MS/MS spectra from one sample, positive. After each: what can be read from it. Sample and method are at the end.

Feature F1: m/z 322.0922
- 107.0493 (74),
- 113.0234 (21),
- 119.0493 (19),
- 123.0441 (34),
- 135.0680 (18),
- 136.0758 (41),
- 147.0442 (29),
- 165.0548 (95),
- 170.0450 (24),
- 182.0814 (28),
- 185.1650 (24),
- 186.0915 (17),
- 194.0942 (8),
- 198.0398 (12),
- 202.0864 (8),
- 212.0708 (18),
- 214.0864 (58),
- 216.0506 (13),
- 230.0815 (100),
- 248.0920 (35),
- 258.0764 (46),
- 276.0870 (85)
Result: Ion formula C15H16NO7+; adduct and structure open. Elutes at 183 s.

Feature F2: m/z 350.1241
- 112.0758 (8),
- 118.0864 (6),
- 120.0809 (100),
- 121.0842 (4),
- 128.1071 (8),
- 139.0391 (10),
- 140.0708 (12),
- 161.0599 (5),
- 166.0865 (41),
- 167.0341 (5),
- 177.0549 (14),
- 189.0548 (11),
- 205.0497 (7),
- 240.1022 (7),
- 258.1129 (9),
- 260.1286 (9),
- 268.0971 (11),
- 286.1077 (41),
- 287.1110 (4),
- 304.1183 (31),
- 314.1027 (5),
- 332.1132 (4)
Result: Fragments: 286.1077 C16H16NO4+, 166.0865 C9H12NO2+, 120.0809 C8H10N+. C17H20NO7+; most likely C17H19NO7 as [M+H]+. No structure assigned. Elutes at 193 s.

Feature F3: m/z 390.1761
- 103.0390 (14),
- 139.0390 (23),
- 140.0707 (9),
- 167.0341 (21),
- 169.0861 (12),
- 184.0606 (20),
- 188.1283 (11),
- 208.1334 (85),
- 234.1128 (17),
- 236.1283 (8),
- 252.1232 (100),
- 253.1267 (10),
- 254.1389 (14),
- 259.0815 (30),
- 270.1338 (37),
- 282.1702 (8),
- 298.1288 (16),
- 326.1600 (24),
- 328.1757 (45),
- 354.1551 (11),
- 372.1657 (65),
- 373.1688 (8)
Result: Main product ions: 372.1657 C17H26NO8+, 252.1232 C13H18NO4+, 208.1334 C12H18NO2+. Ion formula C17H28NO9+; adduct and structure open. Elutes at 170 s.

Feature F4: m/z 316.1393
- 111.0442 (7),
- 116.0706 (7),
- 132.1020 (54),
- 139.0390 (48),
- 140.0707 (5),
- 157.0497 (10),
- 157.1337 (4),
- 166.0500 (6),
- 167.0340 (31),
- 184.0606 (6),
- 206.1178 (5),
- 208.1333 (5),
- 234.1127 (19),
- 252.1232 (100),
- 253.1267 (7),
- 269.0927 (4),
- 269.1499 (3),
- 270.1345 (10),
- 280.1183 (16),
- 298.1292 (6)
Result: C14H22NO7+; most likely C14H21NO7 as [M+H]+. No structure assigned. Elutes at 164 s.

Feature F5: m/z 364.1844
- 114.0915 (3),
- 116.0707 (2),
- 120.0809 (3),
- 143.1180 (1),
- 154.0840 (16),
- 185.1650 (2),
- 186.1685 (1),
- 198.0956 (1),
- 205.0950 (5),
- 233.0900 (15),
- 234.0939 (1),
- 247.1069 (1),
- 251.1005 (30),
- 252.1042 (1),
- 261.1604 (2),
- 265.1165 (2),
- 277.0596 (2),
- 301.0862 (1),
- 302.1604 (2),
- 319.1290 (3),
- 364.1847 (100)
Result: Fragments: 251.1005 C10H16N2NaO4+, 233.0900 C10H14N2NaO3+, 205.0950 C9H14N2NaO2+, 154.0840 C6H13NNaO2+, 120.0809 C8H10N+, 114.0915 C6H12NO+. C16H27N3NaO5+; most likely C16H27N3O5 as [M+Na]+. No structure assigned. Elutes at 169 s.

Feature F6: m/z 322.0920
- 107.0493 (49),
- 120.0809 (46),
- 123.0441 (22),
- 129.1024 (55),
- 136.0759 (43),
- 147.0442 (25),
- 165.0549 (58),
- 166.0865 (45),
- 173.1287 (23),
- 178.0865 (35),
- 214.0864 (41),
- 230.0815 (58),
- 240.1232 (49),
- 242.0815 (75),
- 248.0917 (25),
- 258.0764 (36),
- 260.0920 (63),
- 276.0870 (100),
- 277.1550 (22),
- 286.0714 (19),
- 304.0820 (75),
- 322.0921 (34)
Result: Fragment formulas: 304.0820 C15H14NO6+, 276.0870 C14H14NO5+, 260.0920 C14H14NO4+, 242.0815 C14H12NO3+, 230.0815 C13H12NO3+, 165.0549 C9H9O3+. C15H16NO7+; most likely C15H15NO7 as [M+H]+. No structure assigned. Elutes at 145 s.
Ranked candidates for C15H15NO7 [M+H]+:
O=C(O)C=CC=C(O)C(=O)NC(Cc1ccc(O)cc1)C(=O)O (in silico), p=7%
O=C(O)C=C(O)C=CC(=O)NC(Cc1ccc(O)cc1)C(=O)O (in silico), p=6%
something else, p=87%

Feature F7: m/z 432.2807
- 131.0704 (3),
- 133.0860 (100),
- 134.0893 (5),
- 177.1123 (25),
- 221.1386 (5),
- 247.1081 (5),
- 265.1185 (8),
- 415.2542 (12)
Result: Best structure, with high confidence: Nonaethylene glycol, OCCOCCOCCOCCOCCOCCOCCOCCOCCO (C18H38O10, [M+NH4]+). Elutes at 146 s.
Ranked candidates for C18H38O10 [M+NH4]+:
Nonaethylene glycol, OCCOCCOCCOCCOCCOCCOCCOCCOCCO, p=91%
something else, p=9%

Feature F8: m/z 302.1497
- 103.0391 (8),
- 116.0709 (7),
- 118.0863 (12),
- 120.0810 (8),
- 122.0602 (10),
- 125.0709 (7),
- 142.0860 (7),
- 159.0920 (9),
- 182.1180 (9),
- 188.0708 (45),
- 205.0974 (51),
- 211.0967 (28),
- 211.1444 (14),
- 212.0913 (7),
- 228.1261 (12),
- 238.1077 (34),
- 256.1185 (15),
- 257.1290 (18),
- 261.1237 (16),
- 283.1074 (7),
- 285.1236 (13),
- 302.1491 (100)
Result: Fragment formulas: 261.1237 C14H17N2O3+, 257.1290 C15H17N2O2+, 205.0974 C11H13N2O2+, 188.0708 C11H10NO2+. Ion formula C16H20N3O3+; adduct and structure open. Elutes at 143 s.

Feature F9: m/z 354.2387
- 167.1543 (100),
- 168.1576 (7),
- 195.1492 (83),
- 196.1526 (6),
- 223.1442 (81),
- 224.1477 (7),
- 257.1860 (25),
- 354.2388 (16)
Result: C18H32N3O4+; most likely C18H31N3O4 as [M+H]+. No structure assigned. Elutes at 163 s.

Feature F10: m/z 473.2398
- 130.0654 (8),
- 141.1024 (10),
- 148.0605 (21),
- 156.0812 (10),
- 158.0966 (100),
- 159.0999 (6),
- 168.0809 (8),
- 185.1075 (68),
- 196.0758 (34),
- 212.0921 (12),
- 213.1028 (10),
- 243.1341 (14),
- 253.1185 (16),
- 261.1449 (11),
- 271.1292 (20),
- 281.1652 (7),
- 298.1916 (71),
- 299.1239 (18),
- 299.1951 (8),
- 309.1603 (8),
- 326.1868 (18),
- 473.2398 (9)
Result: Fragment formulas: 298.1916 C18H24N3O+, 196.0758 C13H10NO+, 185.1075 C12H13N2+, 158.0966 C11H12N+. C24H33N4O6+; most likely C24H32N4O6 as [M+H]+. No structure assigned. Elutes at 176 s.

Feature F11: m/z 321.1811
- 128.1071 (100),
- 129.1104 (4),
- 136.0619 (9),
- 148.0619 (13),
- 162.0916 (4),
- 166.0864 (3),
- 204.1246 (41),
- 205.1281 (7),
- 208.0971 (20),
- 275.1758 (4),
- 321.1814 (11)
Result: C17H25N2O4+; most likely C17H24N2O4 as [M+H]+. No structure assigned. Elutes at 188 s.

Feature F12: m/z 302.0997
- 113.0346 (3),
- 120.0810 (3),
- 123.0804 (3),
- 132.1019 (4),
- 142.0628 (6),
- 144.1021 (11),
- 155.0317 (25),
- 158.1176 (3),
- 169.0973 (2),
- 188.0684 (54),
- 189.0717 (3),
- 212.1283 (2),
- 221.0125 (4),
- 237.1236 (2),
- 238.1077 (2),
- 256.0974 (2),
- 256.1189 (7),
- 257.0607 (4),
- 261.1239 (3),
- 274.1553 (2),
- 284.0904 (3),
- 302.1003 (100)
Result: C14H17NNaO5+; most likely C14H17NO5 as [M+Na]+. No structure assigned. Class: Carboxylic acids and derivatives. Elutes at 183 s.

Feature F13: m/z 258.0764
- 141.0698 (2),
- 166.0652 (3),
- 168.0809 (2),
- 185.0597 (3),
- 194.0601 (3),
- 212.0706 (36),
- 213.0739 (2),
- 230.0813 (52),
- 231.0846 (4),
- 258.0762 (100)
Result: C14H12NO4+; most likely C14H11NO4 as [M+H]+. No structure assigned. Elutes at 197 s.

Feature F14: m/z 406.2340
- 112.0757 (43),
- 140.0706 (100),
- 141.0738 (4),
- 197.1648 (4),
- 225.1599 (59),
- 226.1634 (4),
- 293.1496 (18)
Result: C21H32N3O5+; most likely C21H31N3O5 as [M+H]+. No structure assigned. Elutes at 161 s.

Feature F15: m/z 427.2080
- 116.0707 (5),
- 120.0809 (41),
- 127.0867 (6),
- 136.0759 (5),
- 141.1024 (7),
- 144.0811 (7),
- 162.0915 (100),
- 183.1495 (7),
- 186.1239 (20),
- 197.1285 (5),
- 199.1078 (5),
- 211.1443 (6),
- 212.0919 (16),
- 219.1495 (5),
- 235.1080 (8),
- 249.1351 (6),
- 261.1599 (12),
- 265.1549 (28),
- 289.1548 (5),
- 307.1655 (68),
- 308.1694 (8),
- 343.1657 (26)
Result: Fragments: 307.1655 C16H23N2O4+, 162.0915 C10H12NO+. C20H31N2O8+; most likely C20H30N2O8 as [M+H]+. No structure assigned. Class: Carboxylic acids and derivatives. Elutes at 179 s.

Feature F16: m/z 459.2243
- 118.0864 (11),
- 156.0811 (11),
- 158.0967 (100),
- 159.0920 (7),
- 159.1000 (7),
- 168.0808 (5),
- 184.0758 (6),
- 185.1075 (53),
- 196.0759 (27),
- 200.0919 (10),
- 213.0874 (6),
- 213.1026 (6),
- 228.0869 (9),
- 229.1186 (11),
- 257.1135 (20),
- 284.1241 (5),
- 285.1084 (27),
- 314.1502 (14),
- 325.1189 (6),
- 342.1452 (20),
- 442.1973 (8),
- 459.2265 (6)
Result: C23H31N4O6+; most likely C23H30N4O6 as [M+H]+. No structure assigned. Elutes at 197 s.

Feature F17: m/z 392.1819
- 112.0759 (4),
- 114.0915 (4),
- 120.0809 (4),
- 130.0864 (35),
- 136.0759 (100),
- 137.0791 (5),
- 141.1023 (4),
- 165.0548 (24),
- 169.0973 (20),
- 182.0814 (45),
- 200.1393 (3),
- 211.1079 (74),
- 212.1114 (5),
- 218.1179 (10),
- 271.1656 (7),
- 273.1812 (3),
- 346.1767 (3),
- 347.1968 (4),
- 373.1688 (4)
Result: C19H26N3O6+; most likely C19H25N3O6 as [M+H]+. No structure assigned. Elutes at 168 s.

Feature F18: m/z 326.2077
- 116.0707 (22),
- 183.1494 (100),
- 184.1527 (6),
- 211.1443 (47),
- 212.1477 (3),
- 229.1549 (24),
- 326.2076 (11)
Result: Fragments: 229.1549 C11H21N2O3+, 211.1443 C11H19N2O2+, 183.1494 C10H19N2O+, 116.0707 C5H10NO2+. C16H28N3O4+; most likely C16H27N3O4 as [M+H]+. No structure assigned. Elutes at 147 s.
Ranked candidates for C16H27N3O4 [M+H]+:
Pro-Ile-Pro, CCC(C)C(NC(=O)C1CCCN1)C(=O)N1CCCC1C(=O)O, p=47%
Pro-Leu-Pro, CC(C)CC(NC(=O)C1CCCN1)C(=O)N1CCCC1C(=O)O, p=14%
something else, p=39%

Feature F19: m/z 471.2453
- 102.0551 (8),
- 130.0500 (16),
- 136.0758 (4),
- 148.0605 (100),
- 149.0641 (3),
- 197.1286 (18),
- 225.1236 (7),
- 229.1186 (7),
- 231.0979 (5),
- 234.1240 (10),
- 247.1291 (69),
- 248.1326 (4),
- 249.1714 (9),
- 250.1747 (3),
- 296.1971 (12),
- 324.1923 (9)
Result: Fragments: 247.1291 C10H19N2O5+, 197.1286 C10H17N2O2+, 148.0605 C5H10NO4+. C21H35N4O8+; most likely C21H34N4O8 as [M+H]+. No structure assigned. Elutes at 146 s.

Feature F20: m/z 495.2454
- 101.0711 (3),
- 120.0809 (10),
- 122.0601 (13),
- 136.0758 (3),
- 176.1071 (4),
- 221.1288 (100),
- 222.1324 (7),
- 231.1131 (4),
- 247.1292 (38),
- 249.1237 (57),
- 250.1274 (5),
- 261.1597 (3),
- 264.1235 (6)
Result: Main product ions: 264.1235 C14H18NO4+, 249.1237 C13H17N2O3+, 247.1292 C10H19N2O5+, 221.1288 C12H17N2O2+, 122.0601 C7H8NO+, 120.0809 C8H10N+. Ion formula C23H35N4O8+; adduct and structure open. Elutes at 154 s.

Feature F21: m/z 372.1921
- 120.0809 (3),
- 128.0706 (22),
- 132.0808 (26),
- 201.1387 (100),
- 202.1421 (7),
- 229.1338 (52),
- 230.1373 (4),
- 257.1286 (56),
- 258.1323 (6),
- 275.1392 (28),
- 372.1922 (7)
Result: C20H26N3O4+; most likely C20H25N3O4 as [M+H]+. No structure assigned. Elutes at 167 s.

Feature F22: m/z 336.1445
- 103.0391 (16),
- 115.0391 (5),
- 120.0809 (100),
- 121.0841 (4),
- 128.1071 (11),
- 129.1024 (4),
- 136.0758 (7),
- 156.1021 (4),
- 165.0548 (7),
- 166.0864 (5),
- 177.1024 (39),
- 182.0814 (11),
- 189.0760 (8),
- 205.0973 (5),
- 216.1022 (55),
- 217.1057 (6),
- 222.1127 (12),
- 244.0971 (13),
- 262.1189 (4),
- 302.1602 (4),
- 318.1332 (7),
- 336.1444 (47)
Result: Ion formula C17H22NO6+; adduct and structure open. Elutes at 174 s.

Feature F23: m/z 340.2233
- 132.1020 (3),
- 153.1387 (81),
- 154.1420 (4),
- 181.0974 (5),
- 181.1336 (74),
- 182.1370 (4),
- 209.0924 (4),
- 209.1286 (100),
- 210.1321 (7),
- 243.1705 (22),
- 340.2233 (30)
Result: C17H30N3O4+; most likely C17H29N3O4 as [M+H]+. No structure assigned. Elutes at 144 s.

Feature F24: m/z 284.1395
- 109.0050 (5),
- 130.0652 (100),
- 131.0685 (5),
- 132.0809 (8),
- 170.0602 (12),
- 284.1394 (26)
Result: C16H17N3O2, seen as [M+H]+. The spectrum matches cyclo(L-Trp-L-Pro), O=C1NC(Cc2c[nH]c3ccccc23)C(=O)N2CCCC12 (MSI level 2). Elutes at 184 s.

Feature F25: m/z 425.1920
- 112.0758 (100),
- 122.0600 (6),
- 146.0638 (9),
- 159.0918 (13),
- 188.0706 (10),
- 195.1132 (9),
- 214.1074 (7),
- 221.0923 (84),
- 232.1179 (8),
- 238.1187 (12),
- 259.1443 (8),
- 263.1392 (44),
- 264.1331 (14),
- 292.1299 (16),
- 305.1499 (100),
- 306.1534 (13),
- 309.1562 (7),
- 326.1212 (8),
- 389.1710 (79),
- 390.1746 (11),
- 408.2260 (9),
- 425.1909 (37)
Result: C20H29N2O8+; most likely C20H28N2O8 as [M+H]+. No structure assigned. Elutes at 163 s.

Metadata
Organism or sample type: Tumebacillus sp. BK434
Acquired on: Q Exactive
Material: culture supernatant
Extract: methanol-water (1:1)
Medium: R2A
Method: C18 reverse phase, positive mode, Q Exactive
Strain: Tumebacillus sp. BK434
Project: Populus trees 153 microbial isolates
Keywords: Populus tree, Plant-microbiome
